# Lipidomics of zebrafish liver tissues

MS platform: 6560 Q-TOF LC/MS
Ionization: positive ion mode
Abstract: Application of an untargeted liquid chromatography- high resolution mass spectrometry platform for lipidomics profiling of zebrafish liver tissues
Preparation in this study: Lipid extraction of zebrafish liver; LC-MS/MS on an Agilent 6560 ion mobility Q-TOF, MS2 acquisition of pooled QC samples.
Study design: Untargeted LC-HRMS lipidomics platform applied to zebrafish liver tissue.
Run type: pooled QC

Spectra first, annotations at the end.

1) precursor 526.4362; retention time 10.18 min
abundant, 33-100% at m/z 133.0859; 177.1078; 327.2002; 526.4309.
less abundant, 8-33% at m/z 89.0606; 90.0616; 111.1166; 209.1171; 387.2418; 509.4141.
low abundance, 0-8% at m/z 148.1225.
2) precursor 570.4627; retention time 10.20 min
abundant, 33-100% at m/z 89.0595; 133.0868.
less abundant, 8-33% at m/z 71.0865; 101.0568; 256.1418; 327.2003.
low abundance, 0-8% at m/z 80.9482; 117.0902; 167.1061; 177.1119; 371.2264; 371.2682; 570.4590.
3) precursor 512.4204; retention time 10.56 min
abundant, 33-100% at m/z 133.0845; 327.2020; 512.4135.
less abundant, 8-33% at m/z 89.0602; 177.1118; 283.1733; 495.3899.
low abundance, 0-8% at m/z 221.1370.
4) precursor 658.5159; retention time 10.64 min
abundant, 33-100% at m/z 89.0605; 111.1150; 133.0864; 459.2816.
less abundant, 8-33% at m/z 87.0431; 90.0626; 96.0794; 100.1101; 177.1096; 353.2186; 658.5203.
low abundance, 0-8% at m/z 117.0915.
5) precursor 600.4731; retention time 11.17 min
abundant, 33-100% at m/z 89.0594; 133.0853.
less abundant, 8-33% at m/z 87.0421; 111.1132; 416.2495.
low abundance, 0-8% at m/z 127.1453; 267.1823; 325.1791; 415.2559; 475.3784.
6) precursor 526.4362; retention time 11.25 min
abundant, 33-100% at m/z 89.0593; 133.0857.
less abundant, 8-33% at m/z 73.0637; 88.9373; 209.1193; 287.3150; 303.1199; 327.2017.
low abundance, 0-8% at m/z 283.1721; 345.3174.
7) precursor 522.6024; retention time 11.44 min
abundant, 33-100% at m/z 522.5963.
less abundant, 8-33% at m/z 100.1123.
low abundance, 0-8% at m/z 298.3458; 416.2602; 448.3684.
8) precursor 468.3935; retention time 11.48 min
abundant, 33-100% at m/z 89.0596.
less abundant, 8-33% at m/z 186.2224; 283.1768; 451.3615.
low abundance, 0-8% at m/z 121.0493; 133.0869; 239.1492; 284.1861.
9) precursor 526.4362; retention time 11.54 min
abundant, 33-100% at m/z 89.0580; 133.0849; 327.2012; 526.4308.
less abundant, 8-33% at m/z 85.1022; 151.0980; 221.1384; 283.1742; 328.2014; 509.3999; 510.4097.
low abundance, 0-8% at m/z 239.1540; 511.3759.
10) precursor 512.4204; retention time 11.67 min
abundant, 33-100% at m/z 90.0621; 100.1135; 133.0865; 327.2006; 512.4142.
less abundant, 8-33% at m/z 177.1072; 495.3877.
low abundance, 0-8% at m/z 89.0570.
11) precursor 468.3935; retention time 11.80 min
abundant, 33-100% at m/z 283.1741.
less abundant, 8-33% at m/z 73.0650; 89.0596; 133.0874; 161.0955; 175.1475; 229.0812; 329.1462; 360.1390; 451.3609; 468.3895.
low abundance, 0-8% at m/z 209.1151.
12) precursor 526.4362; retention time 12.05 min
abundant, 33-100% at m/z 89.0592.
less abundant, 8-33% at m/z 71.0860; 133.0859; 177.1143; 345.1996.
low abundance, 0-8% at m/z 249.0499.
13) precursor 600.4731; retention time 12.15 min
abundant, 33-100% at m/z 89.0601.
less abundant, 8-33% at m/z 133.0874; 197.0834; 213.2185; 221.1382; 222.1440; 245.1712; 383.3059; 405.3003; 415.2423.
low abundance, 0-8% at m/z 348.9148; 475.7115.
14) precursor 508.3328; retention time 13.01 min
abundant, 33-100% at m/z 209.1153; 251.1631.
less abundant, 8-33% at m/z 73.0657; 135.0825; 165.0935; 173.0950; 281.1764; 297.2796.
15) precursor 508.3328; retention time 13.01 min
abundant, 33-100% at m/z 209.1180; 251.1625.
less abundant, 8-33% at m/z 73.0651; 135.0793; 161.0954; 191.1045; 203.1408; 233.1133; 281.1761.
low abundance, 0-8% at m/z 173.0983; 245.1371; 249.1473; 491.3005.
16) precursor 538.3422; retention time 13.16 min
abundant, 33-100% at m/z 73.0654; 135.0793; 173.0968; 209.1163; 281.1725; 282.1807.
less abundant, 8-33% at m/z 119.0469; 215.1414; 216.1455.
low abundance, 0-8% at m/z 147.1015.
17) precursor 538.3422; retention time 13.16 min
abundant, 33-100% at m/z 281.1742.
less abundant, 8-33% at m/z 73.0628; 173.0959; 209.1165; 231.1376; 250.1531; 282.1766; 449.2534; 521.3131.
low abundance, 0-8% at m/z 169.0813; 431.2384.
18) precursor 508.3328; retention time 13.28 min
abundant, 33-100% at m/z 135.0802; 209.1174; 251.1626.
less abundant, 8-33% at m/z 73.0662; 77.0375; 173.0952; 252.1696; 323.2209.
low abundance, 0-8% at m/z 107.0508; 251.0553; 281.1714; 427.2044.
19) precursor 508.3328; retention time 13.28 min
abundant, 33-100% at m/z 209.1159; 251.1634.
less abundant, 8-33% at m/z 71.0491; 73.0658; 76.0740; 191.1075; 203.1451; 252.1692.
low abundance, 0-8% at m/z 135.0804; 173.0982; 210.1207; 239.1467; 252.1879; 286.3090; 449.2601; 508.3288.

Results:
1 (526.4362): C27H60NO8+; most likely C27H56O8 as [M+NH4]+. No structure assigned.
Chance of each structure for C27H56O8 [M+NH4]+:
CCCCCCCCCCCC(C)OCCOCCOCCOCCOCCOCCOCCO (in silico): 0.10
CCCCCCCCCCCCCOCCOCCOCCOCCOCCOCCOCCO: 0.10
CCCCC(CCCC)(CCCC)OCCOCCOCCOCCOCCOCCOCCO: 0.04
not listed: 0.76
Peak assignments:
111.1166 C8H15+
209.1171 C12H17O3+
327.2002 C14H31O8+
526.4309 precursor
2 (570.4627): C29H64NO9+; most likely C29H60O9 as [M+NH4]+. No structure assigned.
Chance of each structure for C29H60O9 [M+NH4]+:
CCCCCCCCCCCC(C)OCCOCCOCCOCCOCCOCCOCCOCCO: 0.26
CCCCCCCCCCCCCOCCOCCOCCOCCOCCOCCOCCOCCO: 0.14
CCCCCCCCCCC(CC)OCCOCCOCCOCCOCCOCCOCCOCCO (in silico): 0.04
CCCCCCC(CCCCCC)OCCOCCOCCOCCOCCOCCOCCOCCO (in silico): 0.03
not listed: 0.53
Peak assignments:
71.0865 C5H11+
89.0595 C4H9O2+
117.0902 C6H13O2+
133.0868 C6H13O3+
167.1061 C10H15O2+
177.1119 C8H17O4+
327.2003 C14H31O8+
570.4590 precursor
3 (512.4204): C26H58NO8+; most likely C26H54O8 as [M+NH4]+. No structure assigned. Class: Organooxygen compounds.
Chance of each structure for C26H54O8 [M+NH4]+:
Dodecylheptaglycol, CCCCCCCCCCCCOCCOCCOCCOCCOCCOCCOCCO: 0.18
CCCCCCCCCCC(C)OCCOCCOCCOCCOCCOCCOCCO (in silico): 0.07
CCCCCCCC(CCCC)OCCOCCOCCOCCOCCOCCOCCO: 0.06
not listed: 0.69
Peak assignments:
89.0602 C4H9O2+
177.1118 C8H17O4+
221.1370 C10H21O5+
283.1733 C12H27O7+
327.2020 C14H31O8+
495.3899 C26H55O8+ (NH3 lost)
512.4135 precursor
4 (658.5159): Composition C33H72NO11+; not identified further.
Peak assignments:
87.0431 C4H7O2+
89.0605 C4H9O2+
117.0915 C6H13O2+
133.0864 C6H13O3+
459.2816 C20H43O11+
5 (600.4731): [M+NH4]+ of C30H62O10: Polidocanol, CCCCCCCCCCCCOCCOCCOCCOCCOCCOCCOCCOCCOCCO, or an isomer much like it. Class: Organooxygen compounds.
Chance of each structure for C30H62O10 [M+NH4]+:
Polidocanol, CCCCCCCCCCCCOCCOCCOCCOCCOCCOCCOCCOCCOCCO: 0.40
not listed: 0.60
Peak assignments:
89.0594 C4H9O2+
133.0853 C6H13O3+
415.2559 C18H39O10+
416.2495 C17H38NO10+
6 (526.4362): C27H60NO8+; most likely C27H56O8 as [M+NH4]+. No structure assigned. Class: Organooxygen compounds.
Chance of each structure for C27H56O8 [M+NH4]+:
CCCCCCCCCCCCCOCCOCCOCCOCCOCCOCCOCCO: 0.30
CC(C)CCCCCCCCCCOCCOCCOCCOCCOCCOCCOCCO: 0.07
CCCCCCCCCCCC(C)OCCOCCOCCOCCOCCOCCOCCO (in silico): 0.04
not listed: 0.59
Peak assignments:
73.0637 C4H9O+
327.2017 C14H31O8+
7 (522.6024): Composition C36H76N+; not identified further. Class: Organonitrogen compounds.
Peak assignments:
100.1123 C6H14N+
298.3458 C20H44N+
522.5963 precursor
8 (468.3935): C24H54NO7+; most likely C24H50O7 as [M+NH4]+. No structure assigned. Class: Organooxygen compounds.
Chance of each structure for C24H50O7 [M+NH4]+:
Hexaethylene glycol monododecyl ether, CCCCCCCCCCCCOCCOCCOCCOCCOCCOCCO: 0.29
not listed: 0.71
Peak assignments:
121.0493 C4H9O4+
186.2224 C12H28N+
239.1492 C10H23O6+
451.3615 C24H51O7+ (NH3 lost)
9 (526.4362): Composition C27H60NO8+; not identified further. Class: Organooxygen compounds.
Peak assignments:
151.0980 C9H13NO+•
283.1742 C12H27O7+
327.2012 C14H31O8+
526.4308 precursor
10 (512.4204): C26H58NO8+; most likely C26H54O8 as [M+NH4]+. No structure assigned. Class: Organooxygen compounds.
Chance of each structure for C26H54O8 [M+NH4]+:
Dodecylheptaglycol, CCCCCCCCCCCCOCCOCCOCCOCCOCCOCCOCCO: 0.17
CCCCCCCCCCC(C)OCCOCCOCCOCCOCCOCCOCCO (in silico): 0.07
CCCCCCCC(CCCC)OCCOCCOCCOCCOCCOCCOCCO: 0.06
not listed: 0.70
Peak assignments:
133.0865 C6H13O3+
327.2006 C14H31O8+
495.3877 C26H55O8+ (NH3 lost)
512.4142 precursor
11 (468.3935): C24H54NO7+; most likely C24H50O7 as [M+NH4]+. No structure assigned. Class: Organooxygen compounds.
Chance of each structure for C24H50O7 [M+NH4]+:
Hexaethylene glycol monododecyl ether, CCCCCCCCCCCCOCCOCCOCCOCCOCCOCCO: 0.26
CCCCCCCCCCC(C)OCCOCCOCCOCCOCCOCCO (in silico): 0.04
CCCCCCCC(CCCC)OCCOCCOCCOCCOCCOCCO: 0.03
not listed: 0.67
Peak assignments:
73.0650 C4H9O+
161.0955 C11H13O+
175.1475 C13H19+
283.1741 C12H27O7+
451.3609 C24H51O7+ (NH3 lost)
468.3895 precursor
12 (526.4362): C27H60NO8+; most likely C27H56O8 as [M+NH4]+. No structure assigned. Class: Organooxygen compounds.
Chance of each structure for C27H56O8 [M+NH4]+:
CCCCCCCCCCCCCOCCOCCOCCOCCOCCOCCOCCO: 0.19
CCCCCCCCCCCC(C)OCCOCCOCCOCCOCCOCCOCCO (in silico): 0.10
not listed: 0.71
Peak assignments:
71.0860 C5H11+
13 (600.4731): Composition C30H66NO10+; not identified further. Class: Organooxygen compounds.
Peak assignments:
89.0601 C4H9O2+
221.1382 C10H21O5+
14 (508.3328): C28H46NO7+; most likely C28H42O7 as [M+NH4]+. No structure assigned. Class: Benzene and substituted derivatives.
Chance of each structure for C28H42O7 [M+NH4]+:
COCC(C)OCC(O)COc1ccc(C(C)(C)c2ccc(OCC(O)COC(C)C)cc2)cc1 (in silico): 0.16
not listed: 0.84
Peak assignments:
73.0657 C4H9O+
173.0950 C12H13O+
251.1631 C15H23O3+
297.2796 C19H37O2+
15 (508.3328): C28H46NO7+; most likely C28H42O7 as [M+NH4]+. No structure assigned. Class: Benzene and substituted derivatives.
Chance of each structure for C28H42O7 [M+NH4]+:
COCC(C)OCC(O)COc1ccc(C(C)(C)c2ccc(OCC(O)COC(C)C)cc2)cc1 (in silico): 0.16
not listed: 0.84
Peak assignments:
73.0651 C4H9O+
135.0793 C9H11O+
161.0954 C11H13O+
209.1180 C12H17O3+
245.1371 C12H21O5+
249.1473 C15H21O3+
251.1625 C15H23O3+
281.1761 C16H25O4+
491.3005 C28H43O7+ (NH3 lost)
16 (538.3422): C29H48NO8+; most likely C29H44O8 as [M+NH4]+. No structure assigned. Class: Benzene and substituted derivatives.
Chance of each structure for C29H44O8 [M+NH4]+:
COCC(C)OCC(O)COc1ccc(C(C)(C)c2ccc(OCC(O)COC(C)COC)cc2)cc1 (in silico): 0.19
not listed: 0.81
Peak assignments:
73.0654 C4H9O+
135.0793 C9H11O+
147.1015 C7H15O3+
173.0968 C12H13O+
209.1163 C12H17O3+
215.1414 C15H19O+
281.1725 C16H25O4+
282.1807 C16H26O4+•
17 (538.3422): C29H48NO8+; most likely C29H44O8 as [M+NH4]+. No structure assigned. Class: Benzene and substituted derivatives.
Chance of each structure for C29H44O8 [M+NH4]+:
COCC(C)OCC(O)COc1ccc(C(C)(C)c2ccc(OCC(O)COC(C)COC)cc2)cc1 (in silico): 0.20
not listed: 0.80
Peak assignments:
173.0959 C12H13O+
209.1165 C12H17O3+
231.1376 C15H19O2+
281.1742 C16H25O4+
449.2534 C25H37O7+ (C4H11NO lost)
521.3131 C29H45O8+ (NH3 lost)
18 (508.3328): C28H46NO7+; most likely C28H42O7 as [M+NH4]+. No structure assigned. Class: Benzene and substituted derivatives.
Chance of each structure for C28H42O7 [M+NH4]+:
COCC(C)OCC(O)COc1ccc(C(C)(C)c2ccc(OCC(O)COC(C)C)cc2)cc1 (in silico): 0.16
not listed: 0.84
Peak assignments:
77.0375 C6H5+
135.0802 C9H11O+
173.0952 C12H13O+
209.1174 C12H17O3+
251.0553 C12H11O6+
251.1626 C15H23O3+
323.2209 C19H31O4+
19 (508.3328): C28H46NO7+; most likely C28H42O7 as [M+NH4]+. No structure assigned. Class: Benzene and substituted derivatives.
Chance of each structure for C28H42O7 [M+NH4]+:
COCC(C)OCC(O)COc1ccc(C(C)(C)c2ccc(OCC(O)COC(C)C)cc2)cc1 (in silico): 0.16
not listed: 0.84
Peak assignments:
71.0491 C4H7O+
135.0804 C9H11O+
191.1075 C12H15O2+
209.1159 C12H17O3+
251.1634 C15H23O3+
286.3090 C18H40NO+
508.3288 precursor
